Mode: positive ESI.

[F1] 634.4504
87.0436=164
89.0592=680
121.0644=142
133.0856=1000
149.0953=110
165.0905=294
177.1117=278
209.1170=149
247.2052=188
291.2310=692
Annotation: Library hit: Nonoxynol-9; C33H60O10; [M+NH4]+; CCCCCCCCCc1ccc(OCCOCCOCCOCCOCCOCCOCCOCCOCCO)cc1. No standard was run, so an isomer is possible. Observed at 9.3 min.
Assigned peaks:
87.0436 C4H7O2+
89.0592 C4H9O2+ (piece *CCOCCO)
121.0644 C8H9O+
149.0953 C10H13O+
165.0905 C10H13O2+
177.1117 C8H17O4+ (piece *CCOCCOCCOCCO)
209.1170 C12H17O3+
247.2052 C17H27O+ (piece *CCOc1ccc(CCCCCCCCC)cc1)
291.2310 C19H31O2+ (piece *CCOCCOc1ccc(CCCCCCCCC)cc1)

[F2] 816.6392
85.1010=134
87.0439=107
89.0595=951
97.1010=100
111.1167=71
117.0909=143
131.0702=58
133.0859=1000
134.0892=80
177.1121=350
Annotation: C42H90NO13+; most likely C42H86O13 as [M+NH4]+. No structure assigned. Estimated probability 0.96. Observed at 10.8 min.
Candidates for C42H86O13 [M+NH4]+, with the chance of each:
CCCCCCCCCCCCCCCCCCOCCOCCOCCOCCOCCOCCOCCOCCOCCOCCOCCOCCO 30%
something else 70%
Assigned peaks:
85.1010 C6H13+
87.0439 C4H7O2+
89.0595 C4H9O2+
97.1010 C7H13+
111.1167 C8H15+
117.0909 C6H13O2+
131.0702 C6H11O3+
177.1121 C8H17O4+

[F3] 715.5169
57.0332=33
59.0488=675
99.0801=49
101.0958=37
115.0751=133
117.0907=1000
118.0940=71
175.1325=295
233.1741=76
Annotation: [M+H]+ of C36H74O13: PPG (12), CC(O)COC(C)COC(C)COC(C)COC(C)COC(C)COC(C)COC(C)COC(C)COC(C)COC(C)COC(C)CO. Estimated probability 0.94. Observed at 8.6 min.
Candidates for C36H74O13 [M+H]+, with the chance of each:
PPG (12), CC(O)COC(C)COC(C)COC(C)COC(C)COC(C)COC(C)COC(C)COC(C)COC(C)COC(C)COC(C)CO 94%
something else 6%
Assigned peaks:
59.0488 C3H7O+
99.0801 C6H11O+
115.0751 C6H11O2+
117.0907 C6H13O2+
175.1325 C9H19O3+
233.1741 C12H25O4+

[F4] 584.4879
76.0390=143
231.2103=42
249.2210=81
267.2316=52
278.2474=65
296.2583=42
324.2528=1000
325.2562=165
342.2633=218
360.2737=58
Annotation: C34H66NO6+; most likely C34H65NO6 as [M+H]+. No structure assigned. Likely class: Carboxylic acids and derivatives. Estimated probability 0.99. Observed at 11.4 min.
Assigned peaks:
76.0390 C2H6NO2+
231.2103 C17H27+
249.2210 C17H29O+
267.2316 C17H31O2+
278.2474 C18H32NO+
296.2583 C18H34NO2+
324.2528 C19H34NO3+
342.2633 C19H36NO4+
360.2737 C19H38NO5+

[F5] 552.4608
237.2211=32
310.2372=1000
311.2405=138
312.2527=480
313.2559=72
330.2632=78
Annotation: C33H62NO5+; most likely C33H61NO5 as [M+H]+. No structure assigned. Likely class: Carboxylic acids and derivatives. Estimated probability 0.98. Observed at 11.7 min.
Candidates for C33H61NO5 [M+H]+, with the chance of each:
CC(C)CCCCCCCC=CCCC(=O)OC(CCCCCCCCCCC(C)C)CC(=O)NCC(=O)O 18%
2-[8-[(Z)-pentadec-9-enoyl]oxyhexadecanoylamino]acetic acid, CCCCCC=CCCCCCCCC(=O)OC(CCCCCCCC)CCCCCCC(=O)NCC(=O)O 14%
something else 68%
Assigned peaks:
310.2372 C18H32NO3+
312.2527 C18H34NO3+
330.2632 C18H36NO4+

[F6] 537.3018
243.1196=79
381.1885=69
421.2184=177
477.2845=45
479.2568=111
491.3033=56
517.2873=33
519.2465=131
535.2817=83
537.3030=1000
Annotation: C27H46NaO9+; most likely C27H46O9 as [M+Na]+. No structure assigned. Estimated probability 0.95. Observed at 6.9 min.
Assigned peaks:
243.1196 C10H20NaO5+
421.2184 C21H34NaO7+
477.2845 C27H41O7+ (H5NaO2 lost)
537.3030 C27H46NaO9+ (precursor)

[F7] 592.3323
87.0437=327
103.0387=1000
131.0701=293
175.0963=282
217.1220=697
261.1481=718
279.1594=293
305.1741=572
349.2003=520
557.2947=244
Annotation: C28H50NO12+; most likely C28H46O12 as [M+NH4]+. No structure assigned. Estimated probability 0.99. Observed at 5.9 min.
Assigned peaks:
87.0437 C4H7O2+
103.0387 C4H7O3+
131.0701 C6H11O3+
175.0963 C8H15O4+
217.1220 C14H17O2+
261.1481 C16H21O3+
279.1594 C16H23O4+
305.1741 C18H25O4+
557.2947 C28H45O11+ (H2O + NH3 lost)

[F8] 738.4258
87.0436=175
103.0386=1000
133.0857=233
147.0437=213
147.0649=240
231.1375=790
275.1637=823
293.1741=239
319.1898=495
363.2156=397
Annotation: C35H64NO15+; most likely C35H60O15 as [M+NH4]+. No structure assigned. Estimated probability 0.93. Observed at 6.4 min.
Assigned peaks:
87.0436 C4H7O2+
103.0386 C4H7O3+
147.0437 C9H7O2+
147.0649 C6H11O4+
231.1375 C15H19O2+
275.1637 C17H23O3+
293.1741 C17H25O4+
319.1898 C19H27O4+
363.2156 C21H31O5+

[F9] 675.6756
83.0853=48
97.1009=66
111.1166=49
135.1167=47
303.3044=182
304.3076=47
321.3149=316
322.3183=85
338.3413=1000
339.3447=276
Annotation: Ion formula C44H87N2O2+; adduct and structure open. Likely class: Fatty Acyls. Estimated probability 0.99. Observed at 10.6 min.
Assigned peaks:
83.0853 C6H11+
97.1009 C7H13+
111.1166 C8H15+
135.1167 C10H15+
303.3044 C22H39+
321.3149 C22H41O+
338.3413 C22H44NO+

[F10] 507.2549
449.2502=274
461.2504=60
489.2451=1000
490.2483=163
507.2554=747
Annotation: C25H40NaO9+; most likely C25H40O9 as [M+Na]+. No structure assigned. Estimated probability 0.90. Observed at 7.1 min.
Assigned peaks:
449.2502 C23H38NaO7+ (C2H2O2 lost)
461.2504 C24H38NaO7+ (CH2O2 lost)
489.2451 C25H38NaO8+ (H2O lost)
507.2554 C25H40NaO9+ (precursor)

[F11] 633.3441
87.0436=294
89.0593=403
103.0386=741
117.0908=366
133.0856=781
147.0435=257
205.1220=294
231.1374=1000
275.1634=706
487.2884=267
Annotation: C31H53O13+; most likely C31H52O13 as [M+H]+. No structure assigned. Estimated probability 0.95. Observed at 6.3 min.
Assigned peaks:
87.0436 C4H7O2+
89.0593 C4H9O2+
103.0386 C4H7O3+
117.0908 C6H13O2+
147.0435 C9H7O2+
205.1220 C13H17O2+
231.1374 C15H19O2+
275.1634 C17H23O3+
487.2884 C25H43O9+

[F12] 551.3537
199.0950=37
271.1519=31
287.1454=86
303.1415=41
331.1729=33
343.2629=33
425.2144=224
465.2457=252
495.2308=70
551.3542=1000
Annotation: C29H52NaO8+; most likely C29H52O8 as [M+Na]+. No structure assigned. Estimated probability 0.94. Observed at 11.4 min.
Candidates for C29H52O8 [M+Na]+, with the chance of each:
CCCCCCC(C)(C)c1ccc(OCCOCCOCCOCCOCCOCCOCCO)cc1 30%
CCC(C)(C)CC(C)(C)c1ccc(OCCOCCOCCOCCOCCOCCOCCO)cc1 (in silico) 6%
something else 64%
Assigned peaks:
271.1519 C12H24NaO5+
287.1454 C12H24NaO6+
303.1415 C12H24NaO7+
425.2144 C20H34NaO8+
465.2457 C23H38NaO8+ (C6H14 lost)
551.3542 C29H52NaO8+ (precursor)

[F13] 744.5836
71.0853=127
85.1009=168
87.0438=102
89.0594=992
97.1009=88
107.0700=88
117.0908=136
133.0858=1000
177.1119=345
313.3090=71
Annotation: C38H82NO12+; most likely C38H78O12 as [M+NH4]+. No structure assigned. Likely class: Organooxygen compounds. Estimated probability 0.98. Observed at 10.2 min.
Candidates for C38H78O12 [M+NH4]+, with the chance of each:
CCCCCCCCCCCCCCCCOCCOCCOCCOCCOCCOCCOCCOCCOCCOCCOCCO 44%
something else 56%
Assigned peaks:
71.0853 C5H11+
85.1009 C6H13+
87.0438 C4H7O2+
89.0594 C4H9O2+
97.1009 C7H13+
107.0700 C4H11O3+
117.0908 C6H13O2+
177.1119 C8H17O4+
313.3090 C20H41O2+

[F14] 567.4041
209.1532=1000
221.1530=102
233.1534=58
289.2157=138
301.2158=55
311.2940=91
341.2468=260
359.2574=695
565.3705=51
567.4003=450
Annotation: Best ion formula, uncertain: C36H55O5+. Estimated probability 0.64. Observed at 10.3 min.
Assigned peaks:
209.1532 C13H21O2+
221.1530 C14H21O2+
233.1534 C15H21O2+
289.2157 C19H29O2+
301.2158 C20H29O2+
311.2940 C20H39O2+
341.2468 C23H33O2+
359.2574 C23H35O3+
567.4003 C36H55O5+ (precursor)

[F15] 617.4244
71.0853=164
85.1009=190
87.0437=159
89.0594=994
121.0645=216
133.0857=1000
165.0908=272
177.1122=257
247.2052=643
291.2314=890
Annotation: [M+H]+ of C33H60O10. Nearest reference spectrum Nonoxynol-9, CCCCCCCCCc1ccc(OCCOCCOCCOCCOCCOCCOCCOCCOCCO)cc1; the fit is partial, so an isomer is as likely. Observed at 9.2 min.
Assigned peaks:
121.0645 C8H9O+
165.0908 C10H13O2+
177.1122 C8H17O4+
247.2052 C17H27O+
291.2314 C19H31O2+

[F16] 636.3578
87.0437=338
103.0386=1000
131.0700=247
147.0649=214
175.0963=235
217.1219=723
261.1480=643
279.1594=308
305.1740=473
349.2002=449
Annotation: C30H54NO13+; most likely C30H50O13 as [M+NH4]+. No structure assigned. Estimated probability 0.98. Observed at 5.9 min.
Assigned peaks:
87.0437 C4H7O2+
103.0386 C4H7O3+
131.0700 C6H11O3+
147.0649 C6H11O4+
175.0963 C8H15O4+
217.1219 C14H17O2+
261.1480 C16H21O3+
279.1594 C16H23O4+
305.1740 C18H25O4+
349.2002 C20H29O5+

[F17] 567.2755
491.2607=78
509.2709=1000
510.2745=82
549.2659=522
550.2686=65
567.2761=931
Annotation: C27H44NaO11+; most likely C27H44O11 as [M+Na]+. No structure assigned. Likely class: Steroids and steroid derivatives. Estimated probability 0.94. Observed at 6.2 min.
Candidates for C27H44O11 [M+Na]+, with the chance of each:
CC12CCC(C3(O)OC(C(=O)O)C(O)C(O)C3O)CC1CCC1C2C(O)CC2(C)C1CCC2(O)C(O)CO 10%
something else 90%
Assigned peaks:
509.2709 C25H42NaO9+ (C2H2O2 lost)
549.2659 C27H42NaO10+ (H2O lost)
567.2761 C27H44NaO11+ (precursor)

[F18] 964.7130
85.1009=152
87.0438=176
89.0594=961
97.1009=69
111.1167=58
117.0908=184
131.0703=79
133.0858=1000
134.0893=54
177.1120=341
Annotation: C48H102NO17+; most likely C48H98O17 as [M+NH4]+. No structure assigned. Estimated probability 0.96. Observed at 10.1 min.
Candidates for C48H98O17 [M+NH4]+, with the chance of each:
CCCCCCCCCCCCCCCCOCCOCCOCCOCCOCCOCCOCCOCCOCCOCCOCCOCCOCCOCCOCCOCCO 30%
something else 70%
Assigned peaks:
85.1009 C6H13+
87.0438 C4H7O2+
89.0594 C4H9O2+
97.1009 C7H13+
111.1167 C8H15+
117.0908 C6H13O2+
131.0703 C6H11O3+
177.1120 C8H17O4+

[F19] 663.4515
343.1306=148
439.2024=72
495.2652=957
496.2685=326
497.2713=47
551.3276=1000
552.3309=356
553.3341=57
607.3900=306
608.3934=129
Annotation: [M+H]+, C42H63O4P, CC(C)(C)c1ccc(OP(=O)(Oc2ccc(C(C)(C)C)cc2C(C)(C)C)Oc2ccc(C(C)(C)C)cc2C(C)(C)C)c(C(C)(C)C)c1, Tris(2,4-di-tert-butylphenyl)phosphate [level 2]. Observed at 10.5 min.
Assigned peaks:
439.2024 C26H32O4P+
495.2652 C30H40O4P+
551.3276 C34H48O4P+
607.3900 C38H56O4P+ (C4H8 lost)

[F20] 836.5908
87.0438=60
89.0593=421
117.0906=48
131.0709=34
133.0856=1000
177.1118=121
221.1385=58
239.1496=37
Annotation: C40H86NO16+; most likely C40H82O16 as [M+NH4]+. No structure assigned. Estimated probability 0.93. Observed at 7.6 min.
Assigned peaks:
87.0438 C4H7O2+
89.0593 C4H9O2+
117.0906 C6H13O2+
177.1118 C8H17O4+
221.1385 C10H21O5+

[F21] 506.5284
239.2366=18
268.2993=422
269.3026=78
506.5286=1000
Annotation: Ion formula C34H68NO+; adduct and structure open. Estimated probability 1.00. Observed at 11.3 min.
Assigned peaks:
239.2366 C16H31O+
268.2993 C18H38N+
506.5286 C34H68NO+ (precursor)

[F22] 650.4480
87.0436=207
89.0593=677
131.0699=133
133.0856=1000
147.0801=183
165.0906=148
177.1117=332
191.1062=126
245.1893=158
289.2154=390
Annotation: C33H64NO11+; most likely C33H60O11 as [M+NH4]+. No structure assigned. Estimated probability 0.98. Observed at 7.4 min.
Assigned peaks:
87.0436 C4H7O2+
89.0593 C4H9O2+
131.0699 C6H11O3+
147.0801 C10H11O+
165.0906 C10H13O2+
177.1117 C8H17O4+
191.1062 C12H15O2+
245.1893 C17H25O+
289.2154 C19H29O2+

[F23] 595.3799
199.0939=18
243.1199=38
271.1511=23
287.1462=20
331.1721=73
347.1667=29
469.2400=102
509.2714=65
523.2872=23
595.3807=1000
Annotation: C31H56NaO9+; most likely C31H56O9 as [M+Na]+. No structure assigned. Estimated probability 0.99. Observed at 9.2 min.
Candidates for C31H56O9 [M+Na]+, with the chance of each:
CCCCCCC(C)(C)c1ccc(OCCOCCOCCOCCOCCOCCOCCOCCO)cc1 24%
CCC(C)(C)CC(C)(C)c1ccc(OCCOCCOCCOCCOCCOCCOCCOCCO)cc1 (in silico) 4%
CCC(C)CCC(CC)c1ccc(OCCOCCOCCOCCOCCOCCOCCOCCO)cc1 3%
something else 69%
Assigned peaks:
199.0939 C8H16NaO4+
243.1199 C10H20NaO5+
271.1511 C12H24NaO5+
287.1462 C12H24NaO6+
331.1721 C14H28NaO7+
347.1667 C14H28NaO8+
469.2400 C22H38NaO9+
509.2714 C25H42NaO9+ (C6H14 lost)
523.2872 C26H44NaO9+ (C5H12 lost)
595.3807 C31H56NaO9+ (precursor)

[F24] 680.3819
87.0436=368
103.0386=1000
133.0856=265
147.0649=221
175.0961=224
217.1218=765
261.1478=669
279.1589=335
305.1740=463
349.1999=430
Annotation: C32H58NO14+; most likely C32H54O14 as [M+NH4]+. No structure assigned. Estimated probability 0.97. Observed at 6.0 min.
Assigned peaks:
87.0436 C4H7O2+
103.0386 C4H7O3+
147.0649 C6H11O4+
175.0961 C8H15O4+
217.1218 C14H17O2+
261.1478 C16H21O3+
279.1589 C16H23O4+
305.1740 C18H25O4+
349.1999 C20H29O5+

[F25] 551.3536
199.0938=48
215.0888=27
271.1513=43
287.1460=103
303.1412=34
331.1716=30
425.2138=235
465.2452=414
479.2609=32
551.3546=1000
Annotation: C29H52NaO8+; most likely C29H52O8 as [M+Na]+. No structure assigned. Estimated probability 0.97. Observed at 9.3 min.
Candidates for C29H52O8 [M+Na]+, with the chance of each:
CCCCCCC(C)(C)c1ccc(OCCOCCOCCOCCOCCOCCOCCO)cc1 30%
CCC(C)(C)CC(C)(C)c1ccc(OCCOCCOCCOCCOCCOCCOCCO)cc1 (in silico) 6%
something else 64%
Assigned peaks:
199.0938 C8H16NaO4+
215.0888 C8H16NaO5+
271.1513 C12H24NaO5+
287.1460 C12H24NaO6+
303.1412 C12H24NaO7+
331.1716 C14H28NaO7+
425.2138 C20H34NaO8+
465.2452 C23H38NaO8+ (C6H14 lost)
479.2609 C24H40NaO8+ (C5H12 lost)
551.3546 C29H52NaO8+ (precursor)

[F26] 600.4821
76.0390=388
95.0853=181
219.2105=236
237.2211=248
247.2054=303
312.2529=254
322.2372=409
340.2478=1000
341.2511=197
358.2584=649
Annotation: C34H66NO7+; most likely C34H65NO7 as [M+H]+. No structure assigned. Estimated probability 0.99. Observed at 11.1 min.
Assigned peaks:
76.0390 C2H6NO2+
95.0853 C7H11+
219.2105 C16H27+
237.2211 C16H29O+
247.2054 C17H27O+
312.2529 C18H34NO3+
322.2372 C19H32NO3+
340.2478 C19H34NO4+
358.2584 C19H36NO5+

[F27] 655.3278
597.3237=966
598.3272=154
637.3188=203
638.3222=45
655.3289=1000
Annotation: C31H52NaO13+; most likely C31H52O13 as [M+Na]+. No structure assigned. Estimated probability 0.96. Observed at 6.3 min.
Assigned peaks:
637.3188 C31H50NaO12+ (H2O lost)
655.3289 C31H52NaO13+ (precursor)

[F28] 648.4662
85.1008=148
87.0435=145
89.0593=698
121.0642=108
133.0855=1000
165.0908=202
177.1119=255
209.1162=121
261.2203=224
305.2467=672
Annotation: Level 3: related to the [M+NH4]+ ion of Nonoxynol-9, CCCCCCCCCc1ccc(OCCOCCOCCOCCOCCOCCOCCOCCOCCO)cc1, with +CH2 (+14.0157 Da). Ion C34H66NO10+, neutral C34H62O10. Most simply one more CH2 (methylated form or homolog), position undetermined. Treat the relationship as a lead only. Observed at 9.4 min.
Assigned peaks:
85.1008 C6H13+
87.0435 C4H7O2+
121.0642 C8H9O+
165.0908 C10H13O2+
209.1162 C12H17O3+
261.2203 C18H29O+
305.2467 C20H33O2+

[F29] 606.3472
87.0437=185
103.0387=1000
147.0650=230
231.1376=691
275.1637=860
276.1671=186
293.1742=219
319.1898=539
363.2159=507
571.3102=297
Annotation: C29H52NO12+; most likely C29H48O12 as [M+NH4]+. No structure assigned. Estimated probability 0.91. Observed at 6.3 min.
Assigned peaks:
87.0437 C4H7O2+
103.0387 C4H7O3+
147.0650 C6H11O4+
231.1376 C15H19O2+
275.1637 C17H23O3+
293.1742 C17H25O4+
319.1898 C19H27O4+
571.3102 C29H47O11+ (H2O + NH3 lost)

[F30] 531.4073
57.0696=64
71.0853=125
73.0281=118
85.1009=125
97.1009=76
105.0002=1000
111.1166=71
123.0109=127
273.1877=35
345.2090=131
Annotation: C30H59O5S+; most likely C30H58O5S as [M+H]+. No structure assigned. Likely class: Carboxylic acids and derivatives. Estimated probability 0.99. Observed at 11.5 min.
Candidates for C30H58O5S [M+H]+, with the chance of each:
Didodecyl 3,3'-sulphinylbispropionate, CCCCCCCCCCCCOC(=O)CC[S+]([O-])CCC(=O)OCCCCCCCCCCCC 44%
CCCCCCCCCCCCOC(=O)CCSCCC(=O)OCCCCCCC(O)CCCCC 4%
CCCCCCCCCCCCOC(=O)CCSCC(O)C(=O)OCCCCCCCCCCCC 3%
CCCCCCCCCCCCOC(=O)CCSCCC(=O)OCCCCCCCCCCCCO (in silico) 3%
something else 46%
Assigned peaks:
57.0696 C4H9+
71.0853 C5H11+
73.0281 C3H5O2+
85.1009 C6H13+
97.1009 C7H13+
105.0002 C3H5O2S+
111.1166 C8H15+
123.0109 C3H7O3S+
345.2090 C18H33O4S+

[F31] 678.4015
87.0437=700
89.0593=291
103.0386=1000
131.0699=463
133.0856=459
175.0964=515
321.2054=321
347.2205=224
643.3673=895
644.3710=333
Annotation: C33H60NO13+; most likely C33H56O13 as [M+NH4]+. No structure assigned. Estimated probability 0.95. Observed at 7.4 min.
Assigned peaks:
87.0437 C4H7O2+
89.0593 C4H9O2+
103.0386 C4H7O3+
131.0699 C6H11O3+
175.0964 C8H15O4+
321.2054 C19H29O4+
347.2205 C21H31O4+
643.3673 C33H55O12+ (H2O + NH3 lost)

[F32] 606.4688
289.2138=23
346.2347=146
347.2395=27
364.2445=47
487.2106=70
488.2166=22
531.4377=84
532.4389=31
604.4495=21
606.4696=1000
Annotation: C34H65NNaO6+; most likely C34H65NO6 as [M+Na]+. No structure assigned. Another ion of the same compound would help confirm this. Estimated probability 0.92. Observed at 11.4 min.
Assigned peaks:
289.2138 C17H30NaO2+
346.2347 C19H33NNaO3+
364.2445 C19H35NNaO4+
531.4377 C32H60NaO4+ (C2H5NO2 lost)
606.4696 C34H65NNaO6+ (precursor)

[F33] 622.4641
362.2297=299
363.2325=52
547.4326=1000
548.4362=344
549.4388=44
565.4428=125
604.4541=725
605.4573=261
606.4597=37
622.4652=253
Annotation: C34H65NNaO7+; most likely C34H65NO7 as [M+Na]+. No structure assigned. Another ion of the same compound would help confirm this. Estimated probability 0.92. Observed at 11.1 min.
Assigned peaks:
362.2297 C19H33NNaO4+
547.4326 C32H60NaO5+ (C2H5NO2 lost)
604.4541 C34H63NNaO6+ (H2O lost)
622.4652 C34H65NNaO7+ (precursor)

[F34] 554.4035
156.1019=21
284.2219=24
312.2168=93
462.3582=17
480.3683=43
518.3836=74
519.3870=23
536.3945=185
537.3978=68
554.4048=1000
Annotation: C31H56NO7+; most likely C31H55NO7 as [M+H]+. No structure assigned. Estimated probability 0.74. Observed at 5.7 min.
Assigned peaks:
156.1019 C8H14NO2+
284.2219 C16H30NO3+
312.2168 C17H30NO4+
462.3582 C28H48NO4+ (C3H8O3 lost)
480.3683 C28H50NO5+ (C3H6O2 lost)
518.3836 C31H52NO5+ (2 H2O lost)
536.3945 C31H54NO6+ (H2O lost)
554.4048 C31H56NO7+ (precursor)

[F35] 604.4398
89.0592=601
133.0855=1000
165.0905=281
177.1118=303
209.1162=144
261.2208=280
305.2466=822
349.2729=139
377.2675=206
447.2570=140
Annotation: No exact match. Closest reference: Nonoxynol-9, CCCCCCCCCc1ccc(OCCOCCOCCOCCOCCOCCOCCOCCOCCO)cc1 ([M+NH4]+ 634.4525), shifted by -30.0106 (-CH2O). So [M+NH4]+ of C32H58O9. The formula is firmer than the structure. Observed at 9.4 min.
Assigned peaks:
165.0905 C10H13O2+
209.1162 C12H17O3+
261.2208 C18H29O+
305.2466 C20H33O2+

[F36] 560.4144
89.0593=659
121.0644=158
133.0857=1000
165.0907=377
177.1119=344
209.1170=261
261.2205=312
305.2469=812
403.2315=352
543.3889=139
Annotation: C30H58NO8+; most likely C30H54O8 as [M+NH4]+. No structure assigned. Estimated probability 0.98. Observed at 9.4 min.
Assigned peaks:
121.0644 C8H9O+
165.0907 C10H13O2+
209.1170 C12H17O3+
261.2205 C18H29O+
305.2469 C20H33O2+
403.2315 C20H35O8+
543.3889 C30H55O8+ (NH3 lost)

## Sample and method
Organism or sample type: Ostreopsis
Mass spectrometer: LTQ Orbitrap Elite
Run details: extract: PPL solid phase extraction at pH 8; material: culture supernatant; method: HCD 25 fragmentation
Project: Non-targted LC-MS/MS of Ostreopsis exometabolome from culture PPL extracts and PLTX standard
Keywords: Ostreopsis, DOM, exometabolome
MassIVE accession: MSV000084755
